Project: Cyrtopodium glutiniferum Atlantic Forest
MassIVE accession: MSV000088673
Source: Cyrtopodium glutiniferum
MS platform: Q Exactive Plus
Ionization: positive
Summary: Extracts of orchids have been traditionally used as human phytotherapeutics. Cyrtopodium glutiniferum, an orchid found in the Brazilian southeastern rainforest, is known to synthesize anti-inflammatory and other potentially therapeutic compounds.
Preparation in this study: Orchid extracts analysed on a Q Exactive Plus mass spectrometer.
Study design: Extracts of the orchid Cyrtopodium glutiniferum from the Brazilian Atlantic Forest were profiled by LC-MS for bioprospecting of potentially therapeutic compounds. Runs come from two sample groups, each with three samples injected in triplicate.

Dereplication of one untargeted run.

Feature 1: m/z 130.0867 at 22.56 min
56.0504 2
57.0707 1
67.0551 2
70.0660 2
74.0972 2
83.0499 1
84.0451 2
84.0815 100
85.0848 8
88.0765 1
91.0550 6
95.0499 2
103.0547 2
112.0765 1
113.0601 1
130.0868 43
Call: Likely formula C6H11NO2 ([M+H]+, ion C6H12NO2+).
Peaks: 84.0815 C5H10N+ (CH2O2 lost); 130.0868 C6H12NO2+ precursor

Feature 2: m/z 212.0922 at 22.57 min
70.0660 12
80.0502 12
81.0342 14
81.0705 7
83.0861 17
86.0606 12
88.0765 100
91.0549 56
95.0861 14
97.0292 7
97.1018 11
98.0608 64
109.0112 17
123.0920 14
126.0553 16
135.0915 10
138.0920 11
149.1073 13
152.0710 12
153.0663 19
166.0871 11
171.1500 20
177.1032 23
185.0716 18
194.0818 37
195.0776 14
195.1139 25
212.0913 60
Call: Ion formula C10H14NO4+; adduct and structure open.
Peaks: 70.0660 C4H8N+; 80.0502 C5H6N+; 81.0342 C5H5O+; 81.0705 C6H9+; 83.0861 C6H11+; 86.0606 C4H8NO+; 88.0765 C4H10NO+; 91.0549 C7H7+; 95.0861 C7H11+; 97.0292 C5H5O2+; 97.1018 C7H13+; 98.0608 C5H8NO+; 126.0553 C6H8NO2+ (C4H6O2 lost); 138.0920 C8H12NO+ (C2H2O3 lost); 152.0710 C8H10NO2+ (C2H4O2 lost); 166.0871 C9H12NO2+ (CH2O2 lost); 194.0818 C10H12NO3+ (H2O lost); 212.0913 C10H14NO4+ precursor

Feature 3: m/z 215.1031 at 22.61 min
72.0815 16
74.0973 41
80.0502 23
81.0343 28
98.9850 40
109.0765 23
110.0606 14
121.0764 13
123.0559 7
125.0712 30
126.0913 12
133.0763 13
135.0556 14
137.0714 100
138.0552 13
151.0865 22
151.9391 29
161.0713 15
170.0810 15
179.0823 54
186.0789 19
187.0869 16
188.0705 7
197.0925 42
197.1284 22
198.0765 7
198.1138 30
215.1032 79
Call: Likely formula C9H14N2O4 ([M+H]+, ion C9H15N2O4+).
Peaks: 72.0815 C4H10N+; 74.0973 C4H12N+; 80.0502 C5H6N+; 81.0343 C5H5O+; 109.0765 C6H9N2+; 110.0606 C6H8NO+; 121.0764 C7H9N2+ (C2H6O4 lost); 123.0559 C6H7N2O+ (C3H8O3 lost); 125.0712 C6H9N2O+ (C3H6O3 lost); 126.0913 C7H12NO+ (C2H3NO3 lost); 133.0763 C8H9N2+ (CH6O4 lost); 135.0556 C7H7N2O+ (C2H8O3 lost); 137.0714 C7H9N2O+ (C2H6O3 lost); 138.0552 C7H8NO2+ (C2H7NO2 lost); 151.0865 C8H11N2O+ (CH2O2 + H2O lost); 161.0713 C9H9N2O+ (3 H2O lost); 179.0823 C9H11N2O2+ (2 H2O lost); 197.0925 C9H13N2O3+ (H2O lost); 198.0765 C9H12NO4+ (NH3 lost); 215.1032 C9H15N2O4+ precursor
Possible structures for C9H14N2O4 [M+H]+ (probability): 1-(5-methylpyrazin-2-yl)butane-1,2,3,4-tetrol, Cc1cnc(C(O)C(O)C(O)CO)cn1 0.05; 1-(6-methylpyrazin-2-yl)butane-1,2,3,4-tetrol, Cc1cncc(C(O)C(O)C(O)CO)n1 0.05; other 0.90

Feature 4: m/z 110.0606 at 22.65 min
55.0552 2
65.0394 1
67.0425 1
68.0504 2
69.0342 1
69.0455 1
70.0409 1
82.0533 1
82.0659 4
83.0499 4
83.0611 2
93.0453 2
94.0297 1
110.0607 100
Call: Ion formula C6H8NO+; adduct and structure open.
Peaks: 55.0552 C4H7+ (C2HNO lost); 65.0394 C5H5+ (CH3NO lost); 68.0504 C4H6N+ (C2H2O lost); 69.0342 C4H5O+ (C2H3N lost); 82.0659 C5H8N+ (CO lost); 83.0499 C5H7O+ (HCN lost); 94.0297 C5H4NO+ (CH4 lost); 110.0607 C6H8NO+ precursor

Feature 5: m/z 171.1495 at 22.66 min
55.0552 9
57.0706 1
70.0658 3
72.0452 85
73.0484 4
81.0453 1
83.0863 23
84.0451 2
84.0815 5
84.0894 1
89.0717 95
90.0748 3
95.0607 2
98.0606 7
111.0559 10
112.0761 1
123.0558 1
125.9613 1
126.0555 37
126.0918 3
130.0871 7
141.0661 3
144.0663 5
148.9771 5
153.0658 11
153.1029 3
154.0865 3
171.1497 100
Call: Likely formula C9H18N2O ([M+H]+, ion C9H19N2O+).
Peaks: 55.0552 C4H7+; 72.0452 C3H6NO+ (C6H13N lost); 83.0863 C6H11+ (C3H8N2O lost); 84.0815 C5H10N+ (C4H9NO lost); 89.0717 C3H9N2O+ (C6H10 lost); 98.0606 C5H8NO+ (C4H11N lost); 171.1497 C9H19N2O+ precursor
Possible structures for C9H18N2O [M+H]+ (probability): 3-Cyclohexyl-1,1-dimethylurea, CN(C)C(=O)NC1CCCCC1 0.20; other 0.80

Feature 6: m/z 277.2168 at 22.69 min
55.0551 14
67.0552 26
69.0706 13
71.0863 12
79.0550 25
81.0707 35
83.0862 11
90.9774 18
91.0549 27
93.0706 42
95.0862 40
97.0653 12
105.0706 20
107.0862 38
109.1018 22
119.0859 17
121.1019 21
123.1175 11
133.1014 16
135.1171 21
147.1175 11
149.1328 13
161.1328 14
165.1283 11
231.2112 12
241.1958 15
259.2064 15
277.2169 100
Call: Ion formula C18H29O2+; adduct and structure open.
Peaks: 55.0551 C4H7+; 67.0552 C5H7+; 69.0706 C5H9+; 71.0863 C5H11+; 79.0550 C6H7+; 81.0707 C6H9+; 83.0862 C6H11+; 91.0549 C7H7+; 93.0706 C7H9+; 95.0862 C7H11+; 97.0653 C6H9O+; 105.0706 C8H9+; 107.0862 C8H11+; 109.1018 C8H13+; 119.0859 C9H11+; 121.1019 C9H13+; 123.1175 C9H15+; 133.1014 C10H13+; 135.1171 C10H15+; 147.1175 C11H15+; 149.1328 C11H17+; 161.1328 C12H17+; 165.1283 C11H17O+; 231.2112 C17H27+ (CH2O2 lost); 241.1958 C18H25+ (2 H2O lost); 259.2064 C18H27O+ (H2O lost); 277.2169 C18H29O2+ precursor

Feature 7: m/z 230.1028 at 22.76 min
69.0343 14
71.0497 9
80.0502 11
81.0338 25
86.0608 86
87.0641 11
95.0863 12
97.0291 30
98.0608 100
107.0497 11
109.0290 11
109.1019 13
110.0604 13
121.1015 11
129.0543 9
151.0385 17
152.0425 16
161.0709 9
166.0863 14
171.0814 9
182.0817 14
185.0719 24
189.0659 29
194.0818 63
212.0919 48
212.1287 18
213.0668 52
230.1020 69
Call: Ion formula C10H16NO5+; adduct and structure open.
Peaks: 69.0343 C4H5O+; 71.0497 C4H7O+; 80.0502 C5H6N+; 81.0338 C5H5O+; 86.0608 C4H8NO+; 95.0863 C7H11+; 97.0291 C5H5O2+; 98.0608 C5H8NO+; 107.0497 C7H7O+; 109.0290 C6H5O2+; 109.1019 C8H13+; 110.0604 C6H8NO+; 121.1015 C9H13+; 129.0543 C6H9O3+; 166.0863 C9H12NO2+ (CH2O2 + H2O lost); 182.0817 C9H12NO3+ (CH4O2 lost); 194.0818 C10H12NO3+ (2 H2O lost); 212.0919 C10H14NO4+ (H2O lost); 230.1020 C10H16NO5+ precursor

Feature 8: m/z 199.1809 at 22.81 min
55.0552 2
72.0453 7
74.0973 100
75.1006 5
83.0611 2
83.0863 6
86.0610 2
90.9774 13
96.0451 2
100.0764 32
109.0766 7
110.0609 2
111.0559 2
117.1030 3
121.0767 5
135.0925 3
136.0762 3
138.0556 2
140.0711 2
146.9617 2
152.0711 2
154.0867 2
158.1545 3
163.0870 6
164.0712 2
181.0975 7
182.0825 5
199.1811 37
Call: Likely formula C11H22N2O ([M+H]+, ion C11H23N2O+).
Peaks: 72.0453 C3H6NO+; 74.0973 C4H12N+; 83.0863 C6H11+; 100.0764 C5H10NO+ (C6H13N lost); 109.0766 C6H9N2+ (C5H14O lost); 199.1811 C11H23N2O+ precursor
Possible structures for C11H22N2O [M+H]+ (probability): 3-cyclohexyl-1,1-diethylurea, CCN(CC)C(=O)NC1CCCCC1 0.17; 3-(cyclopentylmethyl)-1,1-diethylurea, CCN(CC)C(=O)NCC1CCCC1 0.05; other 0.78

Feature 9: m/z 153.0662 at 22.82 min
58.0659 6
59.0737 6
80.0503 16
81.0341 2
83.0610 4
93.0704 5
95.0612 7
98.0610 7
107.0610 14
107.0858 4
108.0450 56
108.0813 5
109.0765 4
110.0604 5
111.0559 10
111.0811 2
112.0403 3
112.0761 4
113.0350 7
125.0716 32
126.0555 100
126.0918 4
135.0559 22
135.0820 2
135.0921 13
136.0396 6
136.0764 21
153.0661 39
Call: Ion formula C7H9N2O2+; adduct and structure open.
Peaks: 80.0503 C5H6N+ (C2H3NO2 lost); 95.0612 C5H7N2+ (C2H2O2 lost); 98.0610 C5H8NO+ (C2HNO lost); 107.0610 C6H7N2+ (CH2O2 lost); 108.0450 C6H6NO+ (CH3NO lost); 109.0765 C6H9N2+ (CO2 lost); 110.0604 C6H8NO+ (HNCO lost); 111.0559 C5H7N2O+ (C2H2O lost); 113.0350 C4H5N2O2+ (C3H4 lost); 125.0716 C6H9N2O+ (CO lost); 126.0555 C6H8NO2+ (HCN lost); 135.0559 C7H7N2O+ (H2O lost); 136.0396 C7H6NO2+ (NH3 lost); 153.0661 C7H9N2O2+ precursor

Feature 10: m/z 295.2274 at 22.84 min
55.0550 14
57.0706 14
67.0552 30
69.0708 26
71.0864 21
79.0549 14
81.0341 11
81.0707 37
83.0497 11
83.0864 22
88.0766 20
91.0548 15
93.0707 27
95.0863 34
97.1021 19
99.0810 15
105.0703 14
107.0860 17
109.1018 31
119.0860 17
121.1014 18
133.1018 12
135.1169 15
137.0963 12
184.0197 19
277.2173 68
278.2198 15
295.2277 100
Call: Ion formula C18H31O3+; adduct and structure open.
Peaks: 55.0550 C4H7+; 57.0706 C4H9+; 67.0552 C5H7+; 69.0708 C5H9+; 71.0864 C5H11+; 79.0549 C6H7+; 81.0341 C5H5O+; 81.0707 C6H9+; 83.0497 C5H7O+; 83.0864 C6H11+; 91.0548 C7H7+; 93.0707 C7H9+; 95.0863 C7H11+; 97.1021 C7H13+; 99.0810 C6H11O+; 105.0703 C8H9+; 107.0860 C8H11+; 109.1018 C8H13+; 119.0860 C9H11+; 121.1014 C9H13+; 133.1018 C10H13+; 135.1169 C10H15+; 137.0963 C9H13O+; 277.2173 C18H29O2+ (H2O lost); 295.2277 C18H31O3+ precursor

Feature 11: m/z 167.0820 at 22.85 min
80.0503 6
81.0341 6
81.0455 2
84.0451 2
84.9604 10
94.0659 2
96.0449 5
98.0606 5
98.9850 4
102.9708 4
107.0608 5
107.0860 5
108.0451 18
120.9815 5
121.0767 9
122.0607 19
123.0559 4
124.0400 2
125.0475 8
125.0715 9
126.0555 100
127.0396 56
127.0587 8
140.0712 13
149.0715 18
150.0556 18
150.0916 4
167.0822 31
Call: Ion formula C8H11N2O2+; adduct and structure open.
Peaks: 80.0503 C5H6N+ (C3H5NO2 lost); 81.0341 C5H5O+ (C3H6N2O lost); 96.0449 C5H6NO+ (C3H5NO lost); 98.0606 C5H8NO+ (C3H3NO lost); 107.0608 C6H7N2+ (C2H4O2 lost); 108.0451 C6H6NO+ (C2H5NO lost); 121.0767 C7H9N2+ (CH2O2 lost); 122.0607 C7H8NO+ (CH3NO lost); 123.0559 C6H7N2O+ (C2H4O lost); 125.0715 C6H9N2O+ (C2H2O lost); 126.0555 C6H8NO2+ (C2H3N lost); 140.0712 C7H10NO2+ (HCN lost); 149.0715 C8H9N2O+ (H2O lost); 150.0556 C8H8NO2+ (NH3 lost); 167.0822 C8H11N2O2+ precursor

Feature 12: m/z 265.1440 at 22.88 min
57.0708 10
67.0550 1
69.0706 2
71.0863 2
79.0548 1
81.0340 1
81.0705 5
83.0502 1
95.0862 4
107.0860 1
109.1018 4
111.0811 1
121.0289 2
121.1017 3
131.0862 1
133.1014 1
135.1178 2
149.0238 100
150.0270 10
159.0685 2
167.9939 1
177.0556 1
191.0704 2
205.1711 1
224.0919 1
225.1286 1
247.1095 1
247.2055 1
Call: Likely formula C15H20O4 ([M+H]+, ion C15H21O4+).
Peaks: 57.0708 C4H9+; 81.0705 C6H9+; 149.0238 C8H5O3+

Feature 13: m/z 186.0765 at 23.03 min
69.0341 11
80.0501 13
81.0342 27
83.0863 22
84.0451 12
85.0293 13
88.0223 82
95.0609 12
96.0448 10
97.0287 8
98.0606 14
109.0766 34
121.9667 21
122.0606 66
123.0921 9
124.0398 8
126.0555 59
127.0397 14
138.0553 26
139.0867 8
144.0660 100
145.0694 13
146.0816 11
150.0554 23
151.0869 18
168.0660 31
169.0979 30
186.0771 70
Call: Ion formula C8H12NO4+; adduct and structure open.
Peaks: 69.0341 C4H5O+; 80.0501 C5H6N+; 81.0342 C5H5O+; 83.0863 C6H11+; 84.0451 C4H6NO+; 85.0293 C4H5O2+; 96.0448 C5H6NO+ (C3H6O3 lost); 97.0287 C5H5O2+ (C3H7NO2 lost); 98.0606 C5H8NO+ (C3H4O3 lost); 122.0606 C7H8NO+ (CH2O2 + H2O lost); 124.0398 C6H6NO2+ (C2H6O2 lost); 126.0555 C6H8NO2+ (C2H4O2 lost); 127.0397 C6H7O3+ (C2H5NO lost); 138.0553 C7H8NO2+ (CH4O2 lost); 144.0660 C6H10NO3+ (C2H2O lost); 150.0554 C8H8NO2+ (2 H2O lost); 168.0660 C8H10NO3+ (H2O lost); 186.0771 C8H12NO4+ precursor

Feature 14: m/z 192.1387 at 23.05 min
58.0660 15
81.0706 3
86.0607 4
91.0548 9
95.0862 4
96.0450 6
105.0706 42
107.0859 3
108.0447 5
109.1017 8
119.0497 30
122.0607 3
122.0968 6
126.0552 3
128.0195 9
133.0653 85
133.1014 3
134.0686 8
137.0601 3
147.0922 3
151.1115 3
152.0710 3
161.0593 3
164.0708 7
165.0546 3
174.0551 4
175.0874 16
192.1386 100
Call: Ion formula C12H18NO+; adduct and structure open.
Peaks: 58.0660 C3H8N+; 86.0607 C4H8NO+; 91.0548 C7H7+; 95.0862 C7H11+ (C5H7NO lost); 96.0450 C5H6NO+ (C7H12 lost); 105.0706 C8H9+ (C4H9NO lost); 108.0447 C6H6NO+ (C6H12 lost); 109.1017 C8H13+ (C4H5NO lost); 119.0497 C8H7O+ (C4H11N lost); 122.0968 C8H12N+ (C4H6O lost); 133.0653 C9H9O+ (C3H9N lost); 192.1386 C12H18NO+ precursor

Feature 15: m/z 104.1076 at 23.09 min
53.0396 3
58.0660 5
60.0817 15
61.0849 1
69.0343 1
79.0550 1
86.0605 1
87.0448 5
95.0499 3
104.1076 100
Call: Choline, C[N+](C)(C)CCO; C5H14NO, [M]+. No standard was run.
Peaks: 53.0396 C4H5+ (CH9NO lost); 58.0660 C3H8N+ dimethyliminium; 60.0817 C3H10N+ protonated trimethylamine; 104.1076 C5H14NO+ precursor
Possible structures for C5H14NO [M]+ (probability): Choline, C[N+](C)(C)CCO 0.96; other 0.04

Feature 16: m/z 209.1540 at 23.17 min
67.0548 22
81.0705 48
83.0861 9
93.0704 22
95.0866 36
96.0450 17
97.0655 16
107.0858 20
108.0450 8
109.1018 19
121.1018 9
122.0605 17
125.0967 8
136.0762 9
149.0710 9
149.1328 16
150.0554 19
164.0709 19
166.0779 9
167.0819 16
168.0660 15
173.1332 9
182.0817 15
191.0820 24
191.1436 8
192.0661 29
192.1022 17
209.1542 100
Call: Ion formula C13H21O2+; adduct and structure open.
Peaks: 67.0548 C5H7+; 81.0705 C6H9+; 83.0861 C6H11+; 93.0704 C7H9+; 95.0866 C7H11+; 97.0655 C6H9O+; 107.0858 C8H11+; 109.1018 C8H13+; 121.1018 C9H13+ (C4H8O2 lost); 125.0967 C8H13O+ (C5H8O lost); 149.1328 C11H17+ (C2H4O2 lost); 173.1332 C13H17+ (2 H2O lost); 191.1436 C13H19O+ (H2O lost); 209.1542 C13H21O2+ precursor

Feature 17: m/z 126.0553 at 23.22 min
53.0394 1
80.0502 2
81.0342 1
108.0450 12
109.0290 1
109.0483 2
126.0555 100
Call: Ion formula C6H8NO2+; adduct and structure open.
Peaks: 53.0394 C4H5+ (C2H3NO2 lost); 80.0502 C5H6N+ (CH2O2 lost); 81.0342 C5H5O+ (CH3NO lost); 108.0450 C6H6NO+ (H2O lost); 109.0290 C6H5O2+ (NH3 lost); 126.0555 C6H8NO2+ precursor

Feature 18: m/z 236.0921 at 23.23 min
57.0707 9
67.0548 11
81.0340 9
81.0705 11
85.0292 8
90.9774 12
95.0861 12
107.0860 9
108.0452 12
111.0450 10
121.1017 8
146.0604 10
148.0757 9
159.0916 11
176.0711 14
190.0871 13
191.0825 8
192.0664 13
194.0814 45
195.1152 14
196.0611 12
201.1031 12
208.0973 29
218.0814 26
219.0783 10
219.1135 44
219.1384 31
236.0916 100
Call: Ion formula C12H14NO4+; adduct and structure open.
Peaks: 57.0707 C4H9+; 67.0548 C5H7+; 81.0340 C5H5O+; 81.0705 C6H9+; 85.0292 C4H5O2+; 95.0861 C7H11+; 107.0860 C8H11+; 108.0452 C6H6NO+; 111.0450 C6H7O2+; 121.1017 C9H13+; 146.0604 C9H8NO+ (C3H6O3 lost); 148.0757 C9H10NO+ (C3H4O3 lost); 176.0711 C10H10NO2+ (C2H4O2 lost); 190.0871 C11H12NO2+ (CH2O2 lost); 192.0664 C10H10NO3+ (C2H4O lost); 194.0814 C10H12NO3+ (C2H2O lost); 196.0611 C9H10NO4+ (C3H4 lost); 208.0973 C11H14NO3+ (CO lost); 218.0814 C12H12NO3+ (H2O lost); 236.0916 C12H14NO4+ precursor

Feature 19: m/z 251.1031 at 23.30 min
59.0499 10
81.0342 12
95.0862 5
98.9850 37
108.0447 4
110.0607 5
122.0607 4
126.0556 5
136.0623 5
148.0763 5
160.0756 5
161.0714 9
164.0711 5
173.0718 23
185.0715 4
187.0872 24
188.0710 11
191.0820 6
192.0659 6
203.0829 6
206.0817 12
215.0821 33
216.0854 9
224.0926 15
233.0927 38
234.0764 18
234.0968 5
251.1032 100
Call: Ion formula C12H15N2O4+; adduct and structure open.
Peaks: 59.0499 C3H7O+; 81.0342 C5H5O+; 95.0862 C7H11+; 108.0447 C6H6NO+; 110.0607 C6H8NO+; 122.0607 C7H8NO+; 126.0556 C6H8NO2+; 148.0763 C9H10NO+; 160.0756 C10H10NO+ (C2H5NO3 lost); 161.0714 C9H9N2O+ (C3H6O3 lost); 164.0711 C9H10NO2+ (C3H5NO2 lost); 173.0718 C10H9N2O+ (C2H6O3 lost); 185.0715 C11H9N2O+ (CH6O3 lost); 187.0872 C11H11N2O+ (CH2O2 + H2O lost); 188.0710 C11H10NO2+ (CH5NO2 lost); 191.0820 C10H11N2O2+ (C2H4O2 lost); 192.0659 C10H10NO3+ (C2H5NO lost); 203.0829 C11H11N2O2+ (CH4O2 lost); 206.0817 C11H12NO3+ (CH3NO lost); 215.0821 C12H11N2O2+ (2 H2O lost); 224.0926 C11H14NO4+ (HCN lost); 233.0927 C12H13N2O3+ (H2O lost); 234.0764 C12H12NO4+ (NH3 lost); 251.1032 C12H15N2O4+ precursor

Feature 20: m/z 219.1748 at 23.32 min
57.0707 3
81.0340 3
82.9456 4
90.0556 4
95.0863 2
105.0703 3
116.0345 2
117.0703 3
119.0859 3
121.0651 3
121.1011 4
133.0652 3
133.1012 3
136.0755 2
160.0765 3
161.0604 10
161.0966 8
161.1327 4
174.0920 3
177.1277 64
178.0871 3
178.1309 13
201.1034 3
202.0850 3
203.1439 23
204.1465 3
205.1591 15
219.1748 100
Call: Ion formula C15H23O+; adduct and structure open.
Peaks: 57.0707 C4H9+; 81.0340 C5H5O+; 105.0703 C8H9+; 117.0703 C9H9+; 119.0859 C9H11+; 121.0651 C8H9O+ (C7H14 lost); 121.1011 C9H13+ (C6H10O lost); 133.0652 C9H9O+ (C6H14 lost); 133.1012 C10H13+ (C5H10O lost); 161.0966 C11H13O+ (C4H10 lost); 161.1327 C12H17+ (C3H6O lost); 177.1277 C12H17O+ (C3H6 lost); 203.1439 C14H19O+ (CH4 lost); 205.1591 C14H21O+ (CH2 lost); 219.1748 C15H23O+ precursor
Possible structures for C15H24O2 [M+H-H2O]+ (probability): 3,5-Di-tert-butyl-4-hydroxybenzyl alcohol, CC(C)(C)c1cc(CO)cc(C(C)(C)C)c1O 0.14; other 0.86
